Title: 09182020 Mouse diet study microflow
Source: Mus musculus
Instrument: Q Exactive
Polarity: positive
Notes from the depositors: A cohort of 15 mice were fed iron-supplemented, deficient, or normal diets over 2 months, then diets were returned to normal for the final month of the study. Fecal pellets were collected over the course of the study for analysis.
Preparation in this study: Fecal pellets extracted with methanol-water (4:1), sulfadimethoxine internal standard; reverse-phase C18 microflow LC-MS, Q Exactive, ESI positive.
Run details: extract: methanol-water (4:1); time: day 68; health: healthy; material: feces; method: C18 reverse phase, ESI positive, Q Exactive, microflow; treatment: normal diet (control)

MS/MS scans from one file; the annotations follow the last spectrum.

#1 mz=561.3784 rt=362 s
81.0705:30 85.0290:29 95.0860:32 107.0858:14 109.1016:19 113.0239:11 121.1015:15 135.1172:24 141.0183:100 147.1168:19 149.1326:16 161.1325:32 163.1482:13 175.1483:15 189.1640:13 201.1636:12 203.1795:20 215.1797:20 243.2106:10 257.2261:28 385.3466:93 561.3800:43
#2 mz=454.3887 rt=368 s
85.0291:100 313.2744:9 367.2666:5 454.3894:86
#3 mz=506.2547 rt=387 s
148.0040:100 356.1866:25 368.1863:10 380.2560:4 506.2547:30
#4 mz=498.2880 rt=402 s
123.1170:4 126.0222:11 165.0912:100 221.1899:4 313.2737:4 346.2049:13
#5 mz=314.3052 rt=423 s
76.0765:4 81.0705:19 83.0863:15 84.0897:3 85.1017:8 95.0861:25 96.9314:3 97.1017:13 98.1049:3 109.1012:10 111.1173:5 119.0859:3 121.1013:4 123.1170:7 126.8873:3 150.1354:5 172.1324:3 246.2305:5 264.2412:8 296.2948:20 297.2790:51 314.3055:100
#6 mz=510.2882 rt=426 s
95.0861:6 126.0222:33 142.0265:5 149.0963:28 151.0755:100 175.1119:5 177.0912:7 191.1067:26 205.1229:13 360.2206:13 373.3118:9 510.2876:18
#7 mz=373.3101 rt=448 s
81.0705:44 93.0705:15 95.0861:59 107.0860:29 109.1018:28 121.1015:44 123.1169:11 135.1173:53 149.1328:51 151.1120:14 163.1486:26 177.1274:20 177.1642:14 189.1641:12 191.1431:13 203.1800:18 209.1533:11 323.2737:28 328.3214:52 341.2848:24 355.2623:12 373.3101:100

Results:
1 (561.3784): Best ion formula, uncertain: C33H53O7+.
Peaks: 81.0705 = C6H9+; 85.0290 = C4H5O2+; 95.0860 = C7H11+; 107.0858 = C8H11+; 109.1016 = C8H13+; 113.0239 = C5H5O3+; 135.1172 = C10H15+; 141.0183 = C6H5O4+; 147.1168 = C11H15+; 149.1326 = C11H17+; 161.1325 = C12H17+; 163.1482 = C12H19+; 175.1483 = C13H19+; 189.1640 = C14H21+; 201.1636 = C15H21+; 203.1795 = C15H23+; 215.1797 = C16H23+; 243.2106 = C18H27+; 257.2261 = C19H29+; 385.3466 = C27H45O+; 561.3800 = C33H53O7+ precursor
2 (454.3887): Level 3: CAR 20:1 | C27H51NO4 | [M+H]+.
Peaks: 85.0291 = C4H5O2+; 313.2744 = C19H37O3+; 454.3894 = C27H52NO4+ precursor
3 (506.2547): Ion C25H41NNaO6S+, likely [M+Na]+ of C25H41NO6S; structure open.
Structure candidates for C25H41NO6S [M+Na]+, most likely first: Cc1c(O)cc2c(c1C)OC(C)(CCCC(C)CCCC(C)C(=O)NCCS(=O)(=O)O)CC2 (in silico) (0.17); not listed (0.83)
Peaks: 356.1866 = C16H31NNaO4S+; 368.1863 = C17H31NNaO4S+; 380.2560 = C23H35NNaO2+; 506.2547 = C25H41NNaO6S+ precursor
4 (498.2880): Composition C26H44NO6S+; not identified further. Class: Prenol lipids.
Peaks: 123.1170 = C9H15+; 126.0222 = C2H8NO3S+; 165.0912 = C10H13O2+; 221.1899 = C15H25O+; 313.2737 = C19H37O3+; 346.2049 = C17H32NO4S+
5 (314.3052): [M+H]+ of C19H39NO2. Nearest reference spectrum Heptadecanoyl Ethanolamide, CCCCCCCCCCCCCCCCC(=O)NCCO; the fit is partial, so an isomer is as likely. In shorthand, NAE 17:0. The spectrum does not place double bonds or branches.
Peaks: 81.0705 = C6H9+; 83.0863 = C6H11+; 85.1017 = C6H13+; 95.0861 = C7H11+; 97.1017 = C7H13+; 109.1012 = C8H13+; 111.1173 = C8H15+; 123.1170 = C9H15+; 296.2948 = C19H38NO+; 297.2790 = C19H37O2+; 314.3055 = C19H40NO2+ precursor
6 (510.2882): Best ion formula, uncertain: C27H44NO6S+. Estimated probability 0.58.
Peaks: 95.0861 = C7H11+; 126.0222 = C2H8NO3S+; 149.0963 = C10H13O+; 151.0755 = C9H11O2+; 175.1119 = C12H15O+; 177.0912 = C11H13O2+; 191.1067 = C12H15O2+; 205.1229 = C13H17O2+; 360.2206 = C18H34NO4S+; 373.3118 = C25H41O2+; 510.2876 = C27H44NO6S+ precursor
7 (373.3101): Composition C25H41O2+; not identified further. Class: Steroids and steroid derivatives.
Structure candidates, most likely first: COC(=O)CCC(C)C1CCC2C3CCC4CC(O)CCC4(C)C3CCC12C as [M+H-H2O]+ (0.38); COC(=O)CCC(C)C1CCC2C3CCC4CCCCC4(C)C3=CCC12C as [M+H]+ (0.07); COC(=O)CCC(C)C1CCC2C3CCC4CCC(O)CC4(C)C3CCC12C as [M+H-H2O]+ (0.03); CC(CCC(=O)OCO)C1CCC2C3CCC4CCCCC4(C)C3CCC12C as [M+H-H2O]+ (0.03); COC(=O)CCC(C)C1CCC2C3CCC4(O)CCCCC4(C)C3CCC12C as [M+H-H2O]+ (0.03); not listed (0.46)
Peaks: 81.0705 = C6H9+; 93.0705 = C7H9+; 95.0861 = C7H11+; 107.0860 = C8H11+; 109.1018 = C8H13+; 123.1169 = C9H15+; 135.1173 = C10H15+; 149.1328 = C11H17+; 151.1120 = C10H15O+; 163.1486 = C12H19+; 177.1274 = C12H17O+; 177.1642 = C13H21+; 189.1641 = C14H21+; 191.1431 = C13H19O+; 203.1800 = C15H23+; 209.1533 = C13H21O2+; 323.2737 = C24H35+; 341.2848 = C24H37O+; 373.3101 = C25H41O2+ precursor
